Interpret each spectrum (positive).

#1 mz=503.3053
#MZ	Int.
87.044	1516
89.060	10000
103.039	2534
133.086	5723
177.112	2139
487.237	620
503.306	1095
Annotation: Neutral formula C22H46O12 ([M+H]+); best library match undecaethylene glycol, SMILES OCCOCCOCCOCCOCCOCCOCCOCCOCCOCCOCCO. Belongs to Organic oxygen compounds / Organooxygen compounds. It comes off at 400 s. CE 30.
Peak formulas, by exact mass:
m/z 503.306 C22H47O12+ (precursor)
m/z 177.112 C8H17O4+ (*CCOCCOCCOCCO)
m/z 133.086 C6H13O3+ (*CCOCCOCCO)
m/z 89.060 C4H9O2+ (*CCOCCO)
m/z 87.044 C4H7O2+

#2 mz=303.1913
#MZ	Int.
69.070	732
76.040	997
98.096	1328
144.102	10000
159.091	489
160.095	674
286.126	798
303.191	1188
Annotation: Ion C14H27N2O5+, likely [M+H]+ of C14H26N2O5; structure open. Likely class: Carboxylic acids and derivatives. It comes off at 368 s. CE 30.
Peak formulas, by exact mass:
m/z 303.191 C14H27N2O5+ (precursor)
m/z 159.091 C10H11N2+
m/z 144.102 C7H14NO2+
m/z 98.096 C6H12N+
m/z 76.040 C2H6NO2+
m/z 69.070 C5H9+

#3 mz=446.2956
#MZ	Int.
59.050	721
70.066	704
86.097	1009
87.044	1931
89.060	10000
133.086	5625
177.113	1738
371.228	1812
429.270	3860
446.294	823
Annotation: Ion C19H44NO10+, likely [M+NH4]+ of C19H40O10; structure open. Likely class: Organooxygen compounds. It comes off at 401 s. CE 30.
Peak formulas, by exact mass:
m/z 446.294 C19H44NO10+ (precursor)
m/z 429.270 C19H41O10+ (NH3 lost)
m/z 371.228 C16H35O9+ (C3H9NO lost)
m/z 177.113 C8H17O4+
m/z 133.086 C6H13O3+
m/z 89.060 C4H9O2+
m/z 87.044 C4H7O2+
m/z 59.050 C3H7O+
Structure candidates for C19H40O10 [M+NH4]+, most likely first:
CC(O)COCCOCCOCCOCCOCCOCCOCCOCCO 0.27
CC(CO)OCCOCCOCCOCCOCCOCCOCCOCCO (in silico) 0.09
nonaethylene glycol monomethyl ether, COCCOCCOCCOCCOCCOCCOCCOCCOCCO 0.07
OCCCOCCOCCOCCOCCOCCOCCOCCOCCO (in silico) 0.04
none of these 0.53

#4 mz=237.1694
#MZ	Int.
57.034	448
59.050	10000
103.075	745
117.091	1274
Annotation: Ion C11H25O5+, likely [M+H]+ of C11H24O5; structure open. Likely class: Organooxygen compounds. It comes off at 390 s. CE 30.
Peak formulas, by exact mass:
m/z 117.091 C6H13O2+
m/z 103.075 C5H11O2+
m/z 59.050 C3H7O+
m/z 57.034 C3H5O+

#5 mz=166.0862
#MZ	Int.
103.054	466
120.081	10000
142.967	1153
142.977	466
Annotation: Ion formula C9H12NO2+; adduct and structure open. Likely class: Carboxylic acids and derivatives. It comes off at 384 s. CE 30.
Peak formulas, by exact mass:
m/z 120.081 C8H10N+ (CH2O2 lost)
m/z 103.054 C8H7+ (CH5NO2 lost)

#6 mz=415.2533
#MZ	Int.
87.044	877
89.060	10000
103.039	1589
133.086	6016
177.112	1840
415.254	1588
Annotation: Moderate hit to Nonaethylene glycol, OCCOCCOCCOCCOCCOCCOCCOCCOCCO; C18H38O10 as [M+H]+. The formula is firmer than the structure. Class: Organooxygen compounds. It comes off at 365 s. CE 30.
Peak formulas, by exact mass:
m/z 415.254 C18H39O10+ (precursor)
m/z 177.112 C8H17O4+
m/z 133.086 C6H13O3+
m/z 89.060 C4H9O2+
m/z 87.044 C4H7O2+

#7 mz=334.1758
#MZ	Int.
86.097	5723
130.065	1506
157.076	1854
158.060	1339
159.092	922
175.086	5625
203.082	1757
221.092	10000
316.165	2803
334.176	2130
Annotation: Ion C17H24N3O4+, likely [M+H]+ of C17H23N3O4; structure open. It comes off at 401 s. CE 30.
Peak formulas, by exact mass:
m/z 334.176 C17H24N3O4+ (precursor)
m/z 316.165 C17H22N3O3+ (H2O lost)
m/z 221.092 C11H13N2O3+
m/z 203.082 C11H11N2O2+
m/z 175.086 C10H11N2O+
m/z 159.092 C10H11N2+
m/z 158.060 C10H8NO+
m/z 157.076 C10H9N2+
m/z 130.065 C9H8N+
m/z 86.097 C5H12N+
Structure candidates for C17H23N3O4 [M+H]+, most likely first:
CC(C)CC(N)C(=O)NC(CC1C(=O)Nc2ccccc21)C(=O)O (in silico) 0.11
none of these 0.89

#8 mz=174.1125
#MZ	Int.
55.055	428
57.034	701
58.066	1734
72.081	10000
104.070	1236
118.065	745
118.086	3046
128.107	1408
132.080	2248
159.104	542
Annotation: Ion C8H16NO3+, likely [M+H]+ of C8H15NO3; structure open. Likely class: Carboxylic acids and derivatives. It comes off at 353 s. CE 30.
Peak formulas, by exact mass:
m/z 128.107 C7H14NO+ (CH2O2 lost)
m/z 118.086 C5H12NO2+ (C3H4O lost)
m/z 104.070 C4H10NO2+ (C4H6O lost)
m/z 72.081 C4H10N+
m/z 58.066 C3H8N+
m/z 57.034 C3H5O+
m/z 55.055 C4H7+

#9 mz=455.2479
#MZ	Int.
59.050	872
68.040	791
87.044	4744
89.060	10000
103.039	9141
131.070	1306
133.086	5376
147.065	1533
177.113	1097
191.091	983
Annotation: Ion formula C20H39O11+; adduct and structure open. It comes off at 389 s. CE 30.
Peak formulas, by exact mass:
m/z 191.091 C8H15O5+
m/z 177.113 C8H17O4+
m/z 147.065 C6H11O4+
m/z 133.086 C6H13O3+
m/z 131.070 C6H11O3+
m/z 103.039 C4H7O3+
m/z 89.060 C4H9O2+
m/z 87.044 C4H7O2+
m/z 59.050 C3H7O+
Structure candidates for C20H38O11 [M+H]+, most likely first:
O=C1COCCOCCOCCOCCOCCOCCOCCOCCOCCO1 (in silico) 0.13
COC(=O)CCOCCOCCOCCOCCOCCOCCOCCC(=O)OC 0.09
none of these 0.78

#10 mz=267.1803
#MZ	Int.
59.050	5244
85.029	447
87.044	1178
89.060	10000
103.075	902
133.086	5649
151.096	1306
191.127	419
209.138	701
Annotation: Ion C12H27O6+, likely [M+H]+ of C12H26O6; structure open. Likely class: Organooxygen compounds. It comes off at 358 s. CE 30.
Peak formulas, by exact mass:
m/z 209.138 C9H21O5+ (C3H6O lost)
m/z 191.127 C9H19O4+ (C3H8O2 lost)
m/z 151.096 C6H15O4+
m/z 133.086 C6H13O3+
m/z 103.075 C5H11O2+
m/z 89.060 C4H9O2+
m/z 87.044 C4H7O2+
m/z 85.029 C4H5O2+
m/z 59.050 C3H7O+
Structure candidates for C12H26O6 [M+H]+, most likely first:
CC(O)COCCOCCOCCOCC(C)O 0.08
CC(CO)OCCOCCOCCOC(C)CO 0.05
OCCCOCCOCCOCCOCCCO 0.05
CC(CO)OCC(C)OCCOCCOCCO (in silico) 0.04
CC(O)COC(C)COCCOCCOCCO (in silico) 0.03
none of these 0.75

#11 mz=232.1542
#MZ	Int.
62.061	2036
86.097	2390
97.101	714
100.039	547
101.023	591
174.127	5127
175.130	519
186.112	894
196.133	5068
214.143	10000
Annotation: Ion formula C11H22NO4+; adduct and structure open. It comes off at 378 s. CE 30.
Peak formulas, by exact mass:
m/z 214.143 C11H20NO3+ (H2O lost)
m/z 196.133 C11H18NO2+ (2 H2O lost)
m/z 186.112 C9H16NO3+ (C2H6O lost)
m/z 101.023 C4H5O3+
m/z 100.039 C4H6NO2+
m/z 97.101 C7H13+
m/z 86.097 C5H12N+
m/z 62.061 C2H8NO+

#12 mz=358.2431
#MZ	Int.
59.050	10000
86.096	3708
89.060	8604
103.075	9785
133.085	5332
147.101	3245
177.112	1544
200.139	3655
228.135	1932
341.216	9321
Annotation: Ion formula C15H36NO8+; adduct and structure open. Likely class: Organooxygen compounds. It comes off at 388 s. CE 30.
Peak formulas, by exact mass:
m/z 341.216 C15H33O8+ (NH3 lost)
m/z 177.112 C8H17O4+
m/z 147.101 C7H15O3+
m/z 133.085 C6H13O3+
m/z 103.075 C5H11O2+
m/z 89.060 C4H9O2+
m/z 59.050 C3H7O+

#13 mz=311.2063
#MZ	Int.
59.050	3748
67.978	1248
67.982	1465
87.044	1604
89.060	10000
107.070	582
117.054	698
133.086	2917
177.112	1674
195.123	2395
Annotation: Ion C14H31O7+, likely [M+H]+ of C14H30O7; structure open. Likely class: Organooxygen compounds. It comes off at 384 s. CE 30.
Peak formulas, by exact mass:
m/z 195.123 C8H19O5+
m/z 177.112 C8H17O4+
m/z 133.086 C6H13O3+
m/z 117.054 C5H9O3+
m/z 107.070 C4H11O3+
m/z 89.060 C4H9O2+
m/z 87.044 C4H7O2+
m/z 59.050 C3H7O+
Structure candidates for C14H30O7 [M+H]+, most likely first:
CC(O)COC(C)COCCOCCOCCOCCO (in silico) 0.08
CC(CO)OCC(C)OCCOCCOCCOCCO (in silico) 0.07
CC(O)COCCOCCOCCOCCOCC(C)O (in silico) 0.03
none of these 0.82

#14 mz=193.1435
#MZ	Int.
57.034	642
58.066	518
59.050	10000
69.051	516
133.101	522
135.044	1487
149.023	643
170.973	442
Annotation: Ion C9H21O4+, likely [M+H]+ of C9H20O4; structure open. Likely class: Organooxygen compounds. It comes off at 342 s. CE 30.
Peak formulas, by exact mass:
m/z 59.050 C3H7O+
m/z 57.034 C3H5O+
Structure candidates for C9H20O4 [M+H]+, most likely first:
2-[2-(2-hydroxypropoxy)propoxy]propan-1-ol, CC(O)COC(C)COC(C)CO 0.34
3-[3-(3-hydroxypropoxy)propoxy]propan-1-ol, OCCCOCCCOCCCO 0.28
1-[2-(2-hydroxypropoxy)propoxy]propan-2-ol, CC(O)COCC(C)OCC(C)O 0.05
none of these 0.33

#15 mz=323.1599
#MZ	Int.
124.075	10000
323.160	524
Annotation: Ion formula C16H23N2O5+; adduct and structure open. It comes off at 375 s. CE 30.
Peak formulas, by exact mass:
m/z 323.160 C16H23N2O5+ (precursor)
m/z 124.075 C7H10NO+

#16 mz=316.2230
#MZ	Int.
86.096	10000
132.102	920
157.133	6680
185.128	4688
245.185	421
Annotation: Ion C15H30N3O4+, likely [M+H]+ of C15H29N3O4; structure open. It comes off at 402 s. CE 30.
Peak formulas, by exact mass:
m/z 245.185 C12H25N2O3+ (C3H5NO lost)
m/z 185.128 C9H17N2O2+
m/z 157.133 C8H17N2O+
m/z 132.102 C6H14NO2+
m/z 86.096 C5H12N+
Structure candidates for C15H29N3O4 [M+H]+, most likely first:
Ala-Ile-Ile, CCC(C)C(NC(=O)C(NC(=O)C(C)N)C(C)CC)C(=O)O 0.08
Ala-Ile-Leu, CCC(C)C(NC(=O)C(C)N)C(=O)NC(CC(C)C)C(=O)O 0.06
Ala-Leu-Ile, CCC(C)C(NC(=O)C(CC(C)C)NC(=O)C(C)N)C(=O)O 0.05
Ala-Leu-Leu, CC(C)CC(NC(=O)C(CC(C)C)NC(=O)C(C)N)C(=O)O 0.03
none of these 0.78

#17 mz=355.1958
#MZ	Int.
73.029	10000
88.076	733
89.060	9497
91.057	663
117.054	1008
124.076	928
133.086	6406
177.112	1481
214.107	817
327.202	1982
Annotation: Ion C15H31O9+, likely [M+H]+ of C15H30O9; structure open. Likely class: Carboxylic acids and derivatives. It comes off at 389 s. CE 30.
Peak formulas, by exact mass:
m/z 327.202 C14H31O8+ (CO lost)
m/z 177.112 C8H17O4+
m/z 133.086 C6H13O3+
m/z 117.054 C5H9O3+
m/z 89.060 C4H9O2+
m/z 73.029 C3H5O2+
Structure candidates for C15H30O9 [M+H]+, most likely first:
O=COCCOCCOCCOCCOCCOCCOCCO (in silico) 0.22
none of these 0.78

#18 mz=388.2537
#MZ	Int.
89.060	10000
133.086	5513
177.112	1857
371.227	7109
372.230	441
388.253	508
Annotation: Octaethylene glycol, OCCOCCOCCOCCOCCOCCOCCOCCO; C16H34O9, [M+NH4]+. No standard was run. Likely class: Organooxygen compounds. It comes off at 354 s. CE 30.
Peak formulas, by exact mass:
m/z 388.253 C16H38NO9+ (precursor)
m/z 371.227 C16H35O9+ (NH3 lost)
m/z 177.112 C8H17O4+ (*CCOCCOCCOCCO)
m/z 133.086 C6H13O3+ (*CCOCCOCCO)
m/z 89.060 C4H9O2+ (*CCOCCO)
Structure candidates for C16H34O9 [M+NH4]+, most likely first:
Octaethylene glycol, OCCOCCOCCOCCOCCOCCOCCOCCO 0.92
none of these 0.08

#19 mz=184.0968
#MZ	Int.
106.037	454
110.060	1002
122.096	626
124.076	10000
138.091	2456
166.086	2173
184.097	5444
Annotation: Ion C9H14NO3+, likely [M+H]+ of C9H13NO3; structure open. It comes off at 380 s. CE 30.
Peak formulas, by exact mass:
m/z 184.097 C9H14NO3+ (precursor)
m/z 166.086 C9H12NO2+ (H2O lost)
m/z 138.091 C8H12NO+ (CH2O2 lost)
m/z 124.076 C7H10NO+ (C2H4O2 lost)
m/z 122.096 C8H12N+ (CH2O3 lost)
m/z 110.060 C6H8NO+ (C3H6O2 lost)
Structure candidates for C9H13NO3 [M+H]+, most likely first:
CC1(C)OC(=O)C2C(=O)NCCC21 0.07
O=C(O)CC12CCCN1C(=O)CC2 (in silico) 0.04
none of these 0.89

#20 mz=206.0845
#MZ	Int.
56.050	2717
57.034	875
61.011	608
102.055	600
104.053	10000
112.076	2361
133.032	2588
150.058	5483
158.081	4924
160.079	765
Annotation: C8H15NO3S, [M+H]+, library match (level 2). SMILES CCC(=O)NC(CCSC)C(=O)O. It comes off at 355 s. CE 30.
Peak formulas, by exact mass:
m/z 160.079 C7H14NOS+ (CH2O2 lost)
m/z 158.081 C7H12NO3+ (CH4S lost)
m/z 150.058 C5H12NO2S+ (*NC(CCSC)C(=O)O)
m/z 133.032 C5H9O2S+ (*C(CCSC)C(=O)O)
m/z 112.076 C6H10NO+ (C2H6O2S lost)
m/z 104.053 C4H10NS+
m/z 102.055 C4H8NO2+
m/z 61.011 C2H5S+
m/z 57.034 C3H5O+
m/z 56.050 C3H6N+

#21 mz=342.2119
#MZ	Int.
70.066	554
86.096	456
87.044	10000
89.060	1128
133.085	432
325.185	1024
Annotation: Ion formula C14H32NO8+; adduct and structure open. It comes off at 393 s. CE 30.
Peak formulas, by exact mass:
m/z 325.185 C14H29O8+ (NH3 lost)
m/z 133.085 C6H13O3+
m/z 89.060 C4H9O2+
m/z 87.044 C4H7O2+

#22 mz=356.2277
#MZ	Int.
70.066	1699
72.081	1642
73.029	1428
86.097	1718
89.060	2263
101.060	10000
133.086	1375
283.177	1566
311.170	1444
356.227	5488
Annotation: Ion C15H34NO8+, likely [M+NH4]+ of C15H30O8; structure open. It comes off at 361 s. CE 30.
Peak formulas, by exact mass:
m/z 356.227 C15H34NO8+ (precursor)
m/z 311.170 C13H27O8+ (C2H7N lost)
m/z 283.177 C15H25NO4+•
m/z 133.086 C6H13O3+
m/z 101.060 C5H9O2+
m/z 89.060 C4H9O2+
m/z 73.029 C3H5O2+
Structure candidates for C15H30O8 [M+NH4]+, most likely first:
CCOC(=O)CCOCCOCCOCCOCCOCCO 0.09
CCC(=O)OCCOCCOCCOCCOCCOCCO (in silico) 0.09
O=CCCOCCOCCOCCOCCOCCOCCO (in silico) 0.04
none of these 0.78

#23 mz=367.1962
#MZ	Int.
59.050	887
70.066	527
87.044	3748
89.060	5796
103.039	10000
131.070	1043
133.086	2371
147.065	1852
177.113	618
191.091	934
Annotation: Ion C16H31O9+, likely [M+H]+ of C16H30O9; structure open. It comes off at 349 s. CE 30.
Peak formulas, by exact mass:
m/z 191.091 C8H15O5+
m/z 177.113 C8H17O4+
m/z 147.065 C6H11O4+
m/z 133.086 C6H13O3+
m/z 131.070 C6H11O3+
m/z 103.039 C4H7O3+
m/z 89.060 C4H9O2+
m/z 87.044 C4H7O2+
m/z 59.050 C3H7O+
Structure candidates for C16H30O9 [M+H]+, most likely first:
O=C1COCCOCCOCCOCCOCCOCCOCCO1 (in silico) 0.17
none of these 0.83

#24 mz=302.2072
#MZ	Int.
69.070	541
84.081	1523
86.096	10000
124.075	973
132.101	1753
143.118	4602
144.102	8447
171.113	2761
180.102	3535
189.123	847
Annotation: Ion C14H28N3O4+, likely [M+H]+ of C14H27N3O4; structure open. It comes off at 392 s. CE 30.
Peak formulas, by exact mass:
m/z 189.123 C8H17N2O3+
m/z 171.113 C8H15N2O2+
m/z 144.102 C7H14NO2+
m/z 143.118 C7H15N2O+
m/z 132.101 C6H14NO2+
m/z 124.075 C7H10NO+
m/z 86.096 C5H12N+
m/z 84.081 C5H10N+
m/z 69.070 C5H9+
Structure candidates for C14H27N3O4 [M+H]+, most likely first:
Gly-Ile-Ile, CCC(C)C(NC(=O)C(NC(=O)CN)C(C)CC)C(=O)O 0.07
Gly-Leu-Ile, CCC(C)C(NC(=O)C(CC(C)C)NC(=O)CN)C(=O)O 0.04
Gly-Ile-Leu, CCC(C)C(NC(=O)CN)C(=O)NC(CC(C)C)C(=O)O 0.03
none of these 0.86

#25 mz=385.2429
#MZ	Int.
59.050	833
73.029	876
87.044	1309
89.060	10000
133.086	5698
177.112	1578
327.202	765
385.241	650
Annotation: Ion C17H37O9+, likely [M+H]+ of C17H36O9; structure open. Likely class: Organooxygen compounds. It comes off at 387 s. CE 30.
Peak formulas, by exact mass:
m/z 385.241 C17H37O9+ (precursor)
m/z 327.202 C14H31O8+ (C3H6O lost)
m/z 177.112 C8H17O4+
m/z 133.086 C6H13O3+
m/z 89.060 C4H9O2+
m/z 87.044 C4H7O2+
m/z 73.029 C3H5O2+
m/z 59.050 C3H7O+
Structure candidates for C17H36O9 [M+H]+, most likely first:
COCCOCCOCCOCCOCCOCCOCCOCCO 0.15
CC(CO)OCCOCCOCCOCCOCCOCCOCCO (in silico) 0.08
CC(O)COCCOCCOCCOCCOCCOCCOCCO 0.05
OCCCOCCOCCOCCOCCOCCOCCOCCO (in silico) 0.03
none of these 0.69

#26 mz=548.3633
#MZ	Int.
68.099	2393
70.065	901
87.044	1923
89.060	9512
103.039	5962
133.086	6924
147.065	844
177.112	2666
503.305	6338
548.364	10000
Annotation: Ion C24H54NO12+, likely [M+NH4]+ of C24H50O12; structure open. Likely class: Organooxygen compounds. It comes off at 401 s. CE 30.
Peak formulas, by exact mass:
m/z 548.364 C24H54NO12+ (precursor)
m/z 503.305 C22H47O12+ (C2H7N lost)
m/z 177.112 C8H17O4+
m/z 147.065 C6H11O4+
m/z 133.086 C6H13O3+
m/z 103.039 C4H7O3+
m/z 89.060 C4H9O2+
m/z 87.044 C4H7O2+

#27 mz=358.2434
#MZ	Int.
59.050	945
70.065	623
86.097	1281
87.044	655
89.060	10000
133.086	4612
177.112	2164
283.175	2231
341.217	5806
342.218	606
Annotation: Ion C15H36NO8+, likely [M+NH4]+ of C15H32O8; structure open. Likely class: Organooxygen compounds. It comes off at 361 s. CE 30.
Peak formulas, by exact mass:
m/z 341.217 C15H33O8+ (NH3 lost)
m/z 283.175 C12H27O7+ (C3H9NO lost)
m/z 177.112 C8H17O4+
m/z 133.086 C6H13O3+
m/z 89.060 C4H9O2+
m/z 87.044 C4H7O2+
m/z 59.050 C3H7O+
Structure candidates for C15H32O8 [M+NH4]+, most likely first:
COCCOCCOCCOCCOCCOCCOCCO 0.30
OCCCOCCOCCOCCOCCOCCOCCO 0.19
CC(O)COCCOCCOCCOCCOCCOCCO 0.17
CC(CO)OCCOCCOCCOCCOCCOCCO (in silico) 0.03
none of these 0.31

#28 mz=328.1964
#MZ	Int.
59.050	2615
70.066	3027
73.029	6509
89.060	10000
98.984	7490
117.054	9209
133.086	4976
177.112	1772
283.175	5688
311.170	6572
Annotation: Ion formula C13H30NO8+; adduct and structure open. It comes off at 366 s. CE 30.
Peak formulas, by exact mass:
m/z 311.170 C13H27O8+ (NH3 lost)
m/z 283.175 C12H27O7+ (CH3NO lost)
m/z 177.112 C8H17O4+
m/z 133.086 C6H13O3+
m/z 117.054 C5H9O3+
m/z 89.060 C4H9O2+
m/z 73.029 C3H5O2+
m/z 59.050 C3H7O+

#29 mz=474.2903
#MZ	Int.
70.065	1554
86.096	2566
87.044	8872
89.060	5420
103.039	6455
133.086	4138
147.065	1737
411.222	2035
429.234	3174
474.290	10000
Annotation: Ion formula C20H44NO11+; adduct and structure open. It comes off at 368 s. CE 30.
Peak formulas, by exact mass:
m/z 474.290 C20H44NO11+ (precursor)
m/z 411.222 C18H35O10+ (C2H9NO lost)
m/z 147.065 C6H11O4+
m/z 133.086 C6H13O3+
m/z 103.039 C4H7O3+
m/z 89.060 C4H9O2+
m/z 87.044 C4H7O2+

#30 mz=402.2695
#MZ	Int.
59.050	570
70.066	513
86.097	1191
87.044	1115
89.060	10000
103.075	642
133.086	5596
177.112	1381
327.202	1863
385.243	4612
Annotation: Ion C17H40NO9+, likely [M+NH4]+ of C17H36O9; structure open. Likely class: Organooxygen compounds. It comes off at 382 s. CE 30.
Peak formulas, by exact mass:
m/z 385.243 C17H37O9+ (NH3 lost)
m/z 327.202 C14H31O8+ (C3H9NO lost)
m/z 177.112 C8H17O4+
m/z 133.086 C6H13O3+
m/z 103.075 C5H11O2+
m/z 89.060 C4H9O2+
m/z 87.044 C4H7O2+
m/z 59.050 C3H7O+
Structure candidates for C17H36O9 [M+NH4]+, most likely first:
COCCOCCOCCOCCOCCOCCOCCOCCO 0.23
OCCOCCOCCOCCCOCCOCCOCCOCCO (in silico) 0.06
OCCOCCOCCCOCCOCCOCCOCCOCCO (in silico) 0.03
none of these 0.68

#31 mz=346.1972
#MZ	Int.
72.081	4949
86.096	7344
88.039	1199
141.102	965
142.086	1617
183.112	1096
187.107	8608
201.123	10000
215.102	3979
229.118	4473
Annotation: Ion C15H28N3O6+, likely [M+H]+ of C15H27N3O6; structure open. Likely class: Polypeptides. It comes off at 348 s. CE 30.
Peak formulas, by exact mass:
m/z 229.118 C10H17N2O4+
m/z 215.102 C9H15N2O4+
m/z 201.123 C9H17N2O3+
m/z 187.107 C8H15N2O3+
m/z 183.112 C9H15N2O2+
m/z 142.086 C7H12NO2+
m/z 141.102 C7H13N2O+
m/z 88.039 C3H6NO2+
m/z 86.096 C5H12N+
m/z 72.081 C4H10N+
Structure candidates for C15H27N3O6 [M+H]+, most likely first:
Val-Asp-Ile, CCC(C)C(NC(=O)C(CC(=O)O)NC(=O)C(N)C(C)C)C(=O)O 0.09
Val-Asp-Leu, CC(C)CC(NC(=O)C(CC(=O)O)NC(=O)C(N)C(C)C)C(=O)O 0.07
none of these 0.84

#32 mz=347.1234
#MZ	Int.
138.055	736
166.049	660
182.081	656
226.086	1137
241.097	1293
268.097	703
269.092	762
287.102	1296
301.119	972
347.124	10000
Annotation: Ion C17H19N2O6+, likely [M+H]+ of C17H18N2O6; structure open. It comes off at 379 s. CE 30.
Peak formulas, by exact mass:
m/z 347.124 C17H19N2O6+ (precursor)
m/z 301.119 C16H17N2O4+ (CH2O2 lost)
m/z 287.102 C15H15N2O4+ (C2H4O2 lost)
m/z 269.092 C15H13N2O3+ (C2H6O3 lost)
m/z 268.097 C16H14NO3+ (CH5NO3 lost)
m/z 241.097 C14H13N2O2+
m/z 226.086 C14H12NO2+
m/z 182.081 C9H12NO3+
m/z 166.049 C8H8NO3+
m/z 138.055 C7H8NO2+

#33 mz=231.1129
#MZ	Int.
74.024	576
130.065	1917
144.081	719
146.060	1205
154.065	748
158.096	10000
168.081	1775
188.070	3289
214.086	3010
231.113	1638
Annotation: C13H14N2O2, seen as [M+H]+. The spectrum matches Tetrahydroharman-3-carboxylic acid, CC1NC(C(=O)O)Cc2c1[nH]c1ccccc21 (MSI level 2). Belongs to Harmala alkaloids. It comes off at 359 s. CE 30.
Peak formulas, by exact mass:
m/z 231.113 C13H15N2O2+ (precursor)
m/z 214.086 C13H12NO2+ (NH3 lost)
m/z 188.070 C11H10NO2+ (C2H5N lost)
m/z 168.081 C12H10N+ (CH5NO2 lost)
m/z 158.096 C11H12N+ (C2H3NO2 lost)
m/z 154.065 C11H8N+ (C2H7NO2 lost)
m/z 146.060 C9H8NO+ (C4H7NO lost)
m/z 144.081 C10H10N+ (C3H5NO2 lost)
m/z 130.065 C9H8N+ indolylmethyl (quinolinium)
m/z 74.024 C2H4NO2+

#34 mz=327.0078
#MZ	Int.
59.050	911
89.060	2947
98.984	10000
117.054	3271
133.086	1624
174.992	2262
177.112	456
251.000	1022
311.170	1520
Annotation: Ion C9H19Cl3O4P+, likely [M+H]+ of C9H18Cl3O4P; structure open. Likely class: Organic phosphoric acids and derivatives. It comes off at 369 s. CE 30.
Peak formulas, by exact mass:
m/z 59.050 C3H7O+

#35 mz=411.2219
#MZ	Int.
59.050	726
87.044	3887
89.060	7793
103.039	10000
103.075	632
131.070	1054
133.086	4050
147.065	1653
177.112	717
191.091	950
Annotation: Ion C18H35O10+, likely [M+H]+ of C18H34O10; structure open. It comes off at 370 s. CE 30.
Peak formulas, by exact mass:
m/z 191.091 C8H15O5+
m/z 177.112 C8H17O4+
m/z 147.065 C6H11O4+
m/z 133.086 C6H13O3+
m/z 131.070 C6H11O3+
m/z 103.075 C5H11O2+
m/z 103.039 C4H7O3+
m/z 89.060 C4H9O2+
m/z 87.044 C4H7O2+
m/z 59.050 C3H7O+
Structure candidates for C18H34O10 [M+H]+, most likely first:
O=C1COCCOCCOCCOCCOCCOCCOCCOCCO1 (in silico) 0.15
none of these 0.85

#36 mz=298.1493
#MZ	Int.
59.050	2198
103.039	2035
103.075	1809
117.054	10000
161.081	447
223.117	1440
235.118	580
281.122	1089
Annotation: Ion formula C11H24NO8+; adduct and structure open. Likely class: Carboxylic acids and derivatives. It comes off at 349 s. CE 30.
Peak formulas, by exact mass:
m/z 281.122 C11H21O8+ (NH3 lost)
m/z 235.118 C10H19O6+ (CH5NO2 lost)
m/z 223.117 C9H19O6+ (C2H5NO2 lost)
m/z 161.081 C7H13O4+
m/z 117.054 C5H9O3+
m/z 103.075 C5H11O2+
m/z 103.039 C4H7O3+
m/z 59.050 C3H7O+

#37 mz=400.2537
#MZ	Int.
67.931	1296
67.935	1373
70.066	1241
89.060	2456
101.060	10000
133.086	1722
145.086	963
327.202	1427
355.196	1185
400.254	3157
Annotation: Ion C17H38NO9+, likely [M+NH4]+ of C17H34O9; structure open. It comes off at 385 s. CE 30.
Peak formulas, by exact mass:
m/z 400.254 C17H38NO9+ (precursor)
m/z 355.196 C15H31O9+ (C2H7N lost)
m/z 327.202 C14H31O8+ (C3H7NO lost)
m/z 145.086 C7H13O3+
m/z 133.086 C6H13O3+
m/z 101.060 C5H9O2+
m/z 89.060 C4H9O2+
Structure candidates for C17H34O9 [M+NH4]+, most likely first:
OCCOCCOCCOCCOCCOCCOCCOCC1CO1 0.08
CCC(=O)OCCOCCOCCOCCOCCOCCOCCO (in silico) 0.06
CCOC(=O)CCOCCOCCOCCOCCOCCOCCO 0.04
O=CCCOCCOCCOCCOCCOCCOCCOCCO (in silico) 0.04
CC(=O)COCCOCCOCCOCCOCCOCCOCCO (in silico) 0.03
none of these 0.75

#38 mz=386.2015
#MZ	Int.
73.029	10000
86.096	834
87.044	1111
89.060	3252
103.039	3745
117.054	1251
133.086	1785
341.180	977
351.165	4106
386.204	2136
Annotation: Ion formula C15H32NO10+; adduct and structure open. Likely class: Carboxylic acids and derivatives. It comes off at 389 s. CE 30.
Peak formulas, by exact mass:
m/z 386.204 C15H32NO10+ (precursor)
m/z 351.165 C15H27O9+ (H2O + NH3 lost)
m/z 341.180 C14H29O9+ (CH3NO lost)
m/z 133.086 C6H13O3+
m/z 117.054 C5H9O3+
m/z 103.039 C4H7O3+
m/z 89.060 C4H9O2+
m/z 87.044 C4H7O2+
m/z 73.029 C3H5O2+

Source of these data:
MS platform: Thermo Scientific Q Exactive Plus
Accession: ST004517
